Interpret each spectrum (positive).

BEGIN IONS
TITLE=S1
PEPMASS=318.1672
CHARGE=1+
229.1183 11 C10H17N2O4+ (loss of C3H7NO2)
205.0824 7 C7H13N2O5+
201.1232 16 C9H17N2O3+
201.0869 7 C8H13N2O4+
201.0330 9
175.1193 11
172.0606 9 C7H10NO4+
158.0921 7 C6H12N3O2+
157.1336 12 C8H17N2O+
148.0604 27 C5H10NO4+
147.1128 9 C6H15N2O2+
147.0762 11 C5H11N2O3+
144.1021 8 C7H14NO2+
144.0656 11 C6H10NO3+
136.0757 7 C8H10NO+
133.0606 8 C4H9N2O3+
130.0863 15 C6H12NO2+
130.0499 29 C5H8NO3+
129.1021 17 C6H13N2O+
127.0396 7 C6H7O3+
116.0707 16 C5H10NO2+
110.0712 14 C5H8N3+
102.0913 11 C5H12NO+
102.0550 29 C4H8NO2+
97.0284 16 C5H5O2+
90.0550 7 C3H8NO2+
88.0393 8 C3H6NO2+
87.0554 10 C3H7N2O+
86.0965 100 C5H12N+
85.0285 8 C4H5O2+
84.0809 44 C5H10N+
84.0445 33 C4H6NO+
74.0603 7 C3H8NO+
72.0811 37 C4H10N+
70.0654 25 C4H8N+
60.0449 13 C2H6NO+
END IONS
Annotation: Likely formula C13H23N3O6 ([M+H]+, ion C13H24N3O6+). Likely class: Polypeptides. (p = 0.94). It comes off at 0.5 min.

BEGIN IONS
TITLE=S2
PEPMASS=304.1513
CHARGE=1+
286.1395 15 C12H20N3O5+ (loss of H2O)
242.0118 52
238.0023 17
213.0734 14 C8H11N3O4+•
187.0715 24 C7H11N2O4+
185.0920 26 C8H13N2O3+
175.1196 26
173.0709 16 C10H9N2O+
171.1123 14 C8H15N2O2+
162.0550 87 C9H8NO2+
159.0766 51 C6H11N2O3+
158.0602 53 C10H8NO+
148.0967 36 C6H14NO3+
147.1128 21 C6H15N2O2+
143.1179 51 C7H15N2O+
141.0657 21 C6H9N2O2+
136.0759 14 C8H10NO+
130.0864 32 C6H12NO2+
130.0499 21 C5H8NO3+
129.1022 45 C6H13N2O+
124.0395 15 C6H6NO2+
120.0807 27 C8H10N+
118.0863 37 C5H12NO2+
116.0706 31 C5H10NO2+
114.0550 18 C5H8NO2+
110.0713 70 C5H8N3+
102.0549 21 C4H8NO2+
100.0757 42 C5H10NO+
88.0394 25 C3H6NO2+
86.0965 81 C5H12N+
84.0809 100 C5H10N+
84.0445 37 C4H6NO+
74.0603 26 C3H8NO+
72.0811 85 C4H10N+
70.0655 62 C4H8N+
56.0500 14 C3H6N+
END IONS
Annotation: Likely formula C12H21N3O6 ([M+H]+, ion C12H22N3O6+). (p = 0.94). It comes off at 0.5 min.

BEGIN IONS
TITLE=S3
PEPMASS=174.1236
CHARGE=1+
174.1240 100 C7H16N3O2+ precursor
158.0917 7 C6H12N3O2+ (loss of CH4)
157.0970 12 C7H13N2O2+ (loss of NH3)
156.9809 6
156.1121 7
156.0654 17
155.0271 9
132.1019 13 C6H14NO2+ (loss of CH2N2)
130.0975 9 C5H12N3O+ (loss of C2H4O)
129.1021 10 C6H13N2O+ (loss of CH3NO)
128.9506 7
128.0705 39 C6H10NO2+ (loss of CH6N2)
127.0865 6 C6H11N2O+ (loss of CH5NO)
118.0861 9 C5H12NO2+ (loss of C2H4N2)
116.0705 25 C5H10NO2+ (loss of C2H6N2)
115.0866 22 C5H11N2O+ (loss of C2H5NO)
114.0913 16 C6H12NO+ (loss of CH4N2O)
114.0549 13 C5H8NO2+ (loss of C2H8N2)
111.0440 5
104.0705 11 C4H10NO2+ (loss of C3H6N2)
101.0233 6
87.0441 18 C4H7O2+ (loss of C3H9N3)
86.0965 74 C5H12N+ (loss of C2H4N2O2)
86.0601 11 C4H8NO+ (loss of C3H8N2O)
84.0808 13 C5H10N+ (loss of C2H6N2O2)
84.0444 5 C4H6NO+ (loss of C3H10N2O)
72.0810 19 C4H10N+
71.0606 11 C3H7N2+
70.0654 37 C4H8N+
69.0702 7 C5H9+
60.0812 25 C3H10N+
60.0560 24
60.0448 8 C2H6NO+
58.0656 7 C3H8N+
57.0452 6 C2H5N2+
56.9652 15
END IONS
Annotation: Likely formula C7H15N3O2 ([M+H]+, ion C7H16N3O2+). (p = 0.73). It comes off at 0.4 min.

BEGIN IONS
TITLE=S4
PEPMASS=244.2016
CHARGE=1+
244.2017 100 C12H26N3O2+ precursor
227.1752 6 C12H23N2O2+ (loss of NH3)
227.1266 9
227.1029 5
192.1235 6
186.1236 8 C8H16N3O2+ (loss of C4H10)
175.1189 33
169.0973 4
158.0924 5 C6H12N3O2+ (loss of C6H14)
152.0706 12
147.1127 6 C6H15N2O2+ (loss of C6H11N)
141.1021 5 C7H13N2O+
140.0707 4
132.0655 70
130.0863 6 C6H12NO2+
129.1021 10 C6H13N2O+
128.1069 10 C7H14NO+
127.0866 15 C6H11N2O+
116.0705 16 C5H10NO2+
115.0947 5
114.0913 78 C6H12NO+
110.0236 4 C5H4NO2+
101.0788 4
100.0756 79 C5H10NO+
99.0916 6 C5H11N2+
98.0601 4 C5H8NO+
87.0554 8 C3H7N2O+
86.0965 58 C5H12N+
86.0601 11 C4H8NO+
84.0809 19 C5H10N+
84.0445 9 C4H6NO+
72.0810 37 C4H10N+
70.0654 23 C4H8N+
70.0290 5 C3H4NO+
60.0561 5
55.0547 5 C4H7+
END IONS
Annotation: The ion is C12H26N3O2+. (p = 0.95). It comes off at 0.4 min.

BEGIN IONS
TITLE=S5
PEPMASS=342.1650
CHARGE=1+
342.1621 25 C15H24N3O6+ precursor
325.1425 8
308.0759 16
307.1290 12 C15H19N2O5+ (loss of H2O + NH3)
290.0658 10
283.0926 8 C12H15N2O6+ (loss of C3H9N)
266.0651 19
265.1182 34 C13H17N2O4+ (loss of C2H7NO2)
265.0821 9 C12H13N2O5+ (loss of C3H11NO)
261.1226 13 C14H17N2O3+ (loss of CH7NO3)
238.0703 12 C11H12NO5+
227.1025 21 C10H15N2O4+
222.0757 8 C11H12NO4+
219.1126 26 C12H15N2O2+
202.0861 9 C12H12NO2+
199.1077 15 C9H15N2O3+
181.0961 9 C9H13N2O2+
166.0613 9 C7H8N3O2+
156.0767 8 C6H10N3O2+
147.1128 10 C6H15N2O2+
136.0754 9 C8H10NO+
130.0863 20 C6H12NO2+
129.1022 18 C6H13N2O+
127.0864 8 C6H11N2O+
116.0706 29 C5H10NO2+
110.0713 21 C5H8N3+
102.0550 9 C4H8NO2+
88.0395 7 C3H6NO2+
86.0965 17 C5H12N+
86.0600 8 C4H8NO+
84.0809 77 C5H10N+
84.0446 13 C4H6NO+
81.0334 7 C5H5O+
72.0810 16 C4H10N+
70.0654 100 C4H8N+
70.0290 9 C3H4NO+
END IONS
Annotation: Likely formula C15H23N3O6 ([M+H]+, ion C15H24N3O6+). (p = 0.98). It comes off at 0.5 min.
Structure candidates for C15H23N3O6 [M+H]+, most likely first: Glu-Pro-Pro, NC(CCC(=O)O)C(=O)N1CCCC1C(=O)N1CCCC1C(=O)O 0.10; not listed 0.90

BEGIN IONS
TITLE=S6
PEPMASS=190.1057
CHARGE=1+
190.1069 17 C8H16NO4+ precursor
172.0966 5 C8H14NO3+ (loss of H2O)
148.0603 15 C5H10NO4+ (loss of C3H6)
145.1057 4
144.1131 11
144.1021 51 C7H14NO2+ (loss of CH2O2)
134.0811 4 C5H12NO3+ (loss of C3H4O)
131.0535 7
130.0861 15 C6H12NO2+ (loss of C2H4O2)
130.0498 100 C5H8NO3+ (loss of C3H8O)
126.0913 30 C7H12NO+ (loss of CH2O2 + H2O)
120.0807 5
114.0549 6 C5H8NO2+ (loss of C3H8O2)
112.0756 12 C6H10NO+ (loss of C2H6O3)
102.0549 17 C4H8NO2+ (loss of C4H8O2)
101.0597 21 C5H9O2+ (loss of C3H7NO2)
98.0964 7 C6H12N+ (loss of C2H4O4)
90.0549 8 C3H8NO2+
86.0601 6 C4H8NO+
84.0808 19 C5H10N+
84.0445 33 C4H6NO+
72.0810 13 C4H10N+
55.0547 7 C4H7+
END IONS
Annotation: The ion is C8H16NO4+. Likely class: Carboxylic acids and derivatives. (p = 0.91). It comes off at 0.4 min.

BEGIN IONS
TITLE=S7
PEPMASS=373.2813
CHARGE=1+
373.2821 28 C18H37N4O4+ precursor
260.1969 13 C12H26N3O3+
227.1754 8 C12H23N2O2+
200.1839 4
199.1805 33 C11H23N2O+
157.1337 5
147.1128 60 C6H15N2O2+
130.0863 34 C6H12NO2+
129.1022 26 C6H13N2O+
116.0707 9 C5H10NO2+
114.0663 6 C4H8N3O+
102.0550 5 C4H8NO2+
87.0997 4
86.0965 100 C5H12N+
86.0601 5 C4H8NO+
84.0809 30 C5H10N+
84.0445 8 C4H6NO+
72.0811 9 C4H10N+
70.0655 18 C4H8N+
END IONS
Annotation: [M+H]+ of isoleucylisoleucyllysine (C18H36N4O4); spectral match. CCC(C)C(N)C(=O)NC(C(=O)NC(CCCCN)C(=O)O)C(C)CC A positional isomer or stereoisomer could give the same spectrum. Compound class: Polypeptides. It comes off at 0.5 min.

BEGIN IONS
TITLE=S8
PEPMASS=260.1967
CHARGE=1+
260.1966 28 C12H26N3O3+ precursor
243.1331 7
242.1860 5 C12H24N3O2+ (loss of H2O)
242.1509 9
242.0658 8
224.0550 5
206.0449 11
197.1287 7 C10H17N2O2+ (loss of C2H9NO)
178.0499 5
175.1192 6
158.0601 9
157.1336 6 C8H17N2O+
156.1021 41 C8H14NO2+
148.1168 5
147.1128 70 C6H15N2O2+
144.1021 6 C7H14NO2+
142.0500 6 C6H8NO3+
130.0863 53 C6H12NO2+
129.1022 62 C6H13N2O+
120.0808 15 C8H10N+
116.0706 14 C5H10NO2+
114.0915 8 C6H12NO+
114.0551 4 C5H8NO2+
101.1074 5 C5H13N2+
87.0997 6
86.0965 100 C5H12N+
84.0809 82 C5H10N+
84.0445 10 C4H6NO+
83.0605 5 C4H7N2+
72.0811 15 C4H10N+
70.0655 15 C4H8N+
56.0500 5 C3H6N+
END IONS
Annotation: Likely formula C12H25N3O3 ([M+H]+, ion C12H26N3O3+). Likely class: Carboxylic acids and derivatives. (p = 0.95). It comes off at 0.5 min.
Structure candidates for C12H25N3O3 [M+H]+, most likely first: leucyllysine, CC(C)CC(N)C(=O)NC(CCCCN)C(=O)O 0.13; isoleucyl-lysine, CCC(C)C(N)C(=O)NC(CCCCN)C(=O)O 0.04; not listed 0.83

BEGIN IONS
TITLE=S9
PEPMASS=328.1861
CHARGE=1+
328.1875 47 C15H26N3O5+ precursor
311.1307 6
310.1274 32
292.1172 20
282.1314 7
264.1229 19 C14H18NO4+ (loss of CH8N2O)
246.1119 5 C14H16NO3+ (loss of CH10N2O2)
244.0966 12
232.1373 12
231.1340 94 C10H19N2O4+ (loss of C5H7NO)
178.0862 13 C10H12NO2+
166.0863 19 C9H12NO2+
164.0570 8
156.0773 9 C6H10N3O2+
142.0500 6 C6H8NO3+
136.0759 6 C8H10NO+
132.0809 18 C9H10N+
130.0861 10 C6H12NO2+
129.1022 6 C6H13N2O+
120.0808 23 C8H10N+
120.0662 8 C4H10NO3+
117.0549 5 C5H9O3+
116.0707 10 C5H10NO2+
114.0551 7 C5H8NO2+
110.0713 13 C5H8N3+
102.0551 7 C4H8NO2+
99.0441 5 C5H7O2+
97.0286 5 C5H5O2+
88.0393 5 C3H6NO2+
86.0966 18 C5H12N+
86.0602 35 C4H8NO+
84.0809 24 C5H10N+
84.0444 9 C4H6NO+
74.0604 5 C3H8NO+
72.0811 22 C4H10N+
70.0655 100 C4H8N+
END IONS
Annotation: Likely formula C15H25N3O5 ([M+H]+, ion C15H26N3O5+). Likely class: Carboxylic acids and derivatives. (p = 0.96). It comes off at 0.5 min.
Structure candidates for C15H25N3O5 [M+H]+, most likely first: CC(C)C(NC(=O)C1CC(O)CN1C(=O)C1CCCN1)C(=O)O (in silico) 0.20; not listed 0.80

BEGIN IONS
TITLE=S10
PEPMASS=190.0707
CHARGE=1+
154.0497 5 C7H8NO3+ (loss of 2 H2O)
148.0603 16 C5H10NO4+ (loss of C2H2O)
144.1019 35
144.0654 4 C6H10NO3+ (loss of CH2O2)
131.0534 6
130.0498 100 C5H8NO3+ (*CC(NC(C)=O)C(=O)O)
126.0912 5
118.0862 7 C5H12NO2+ (loss of C2O3)
112.0756 5 C6H10NO+ (loss of CH2O4)
102.0549 19 C4H8NO2+ (loss of C3H4O3)
101.0597 5 C5H9O2+ (loss of C2H3NO3)
98.0964 6
86.0965 5
86.0601 4 C4H8NO+
84.0808 7 C5H10N+
84.0445 29 C4H6NO+
72.0810 7 C4H10N+
70.0654 5 C4H8N+
END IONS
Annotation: N-acetyl-dl-glutamic acid, C7H11NO5, [M+H]+, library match (level 2). SMILES CC(=O)NC(CCC(=O)O)C(=O)O. (Organic acids and derivatives / Carboxylic acids and derivatives). It comes off at 0.4 min.

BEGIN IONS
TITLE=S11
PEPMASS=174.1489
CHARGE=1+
174.1489 100 C9H20NO2+ precursor
146.9612 1
128.9507 2
128.0706 3
116.0706 3 C5H10NO2+ (loss of C4H10)
100.0756 1 C5H10NO+ (loss of C4H10O)
86.0965 2 C5H12N+ (loss of C4H8O2)
84.0808 1 C5H10N+ (loss of C4H10O2)
73.0650 2 C4H9O+
72.0810 1 C4H10N+
70.0654 4 C4H8N+
69.0702 3 C5H9+
60.0812 25 C3H10N+
60.0561 2
59.0734 4
58.0656 7 C3H8N+
END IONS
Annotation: The ion is C9H20NO2+. (p = 1.00). It comes off at 0.5 min.

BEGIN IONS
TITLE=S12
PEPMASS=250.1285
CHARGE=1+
250.1279 23 C10H20NO6+ precursor
233.1215 14
233.0926 8
232.1180 100 C10H18NO5+ (loss of H2O)
215.0484 16
214.1075 22 C10H16NO4+ (loss of 2 H2O)
204.0313 8
203.0496 21
196.0968 19 C10H14NO3+ (loss of 3 H2O)
186.0219 28
185.0385 7
169.0607 13
156.0768 7
147.1126 7
136.0757 8 C8H10NO+
132.0113 15
130.0863 15 C6H12NO2+
130.0499 7 C5H8NO3+
129.1022 19
120.0654 8 C4H10NO3+
118.0861 9 C5H12NO2+
112.0216 12
110.0713 21
102.0550 9 C4H8NO2+
101.0597 11 C5H9O2+
100.0757 9 C5H10NO+
100.0215 14
97.0285 9 C5H5O2+
86.0965 50 C5H12N+
86.0602 7 C4H8NO+
85.0285 17 C4H5O2+
84.0809 44 C5H10N+
84.0445 14 C4H6NO+
74.0603 8 C3H8NO+
72.0811 20 C4H10N+
70.0655 21 C4H8N+
END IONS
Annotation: Likely formula C10H19NO6 ([M+H]+, ion C10H20NO6+). (p = 0.92). It comes off at 0.4 min.
Structure candidates for C10H19NO6 [M+H]+, most likely first: Conagenin, CC(O)C(C)C(O)C(=O)NC(C)(CO)C(=O)O 0.23; CC(C)C(NCC(=O)C(O)C(O)CO)C(=O)O 0.11; not listed 0.66

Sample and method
Organism or sample type: Mus musculus
Mass spectrometer: Q Exactive
Preparation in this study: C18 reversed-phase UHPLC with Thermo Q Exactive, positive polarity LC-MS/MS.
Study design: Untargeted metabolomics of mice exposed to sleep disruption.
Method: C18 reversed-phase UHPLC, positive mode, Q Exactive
Treatment: sleep disruption (group not specified)
Strain: C57BL/6N
Study: ONR MouseStudy
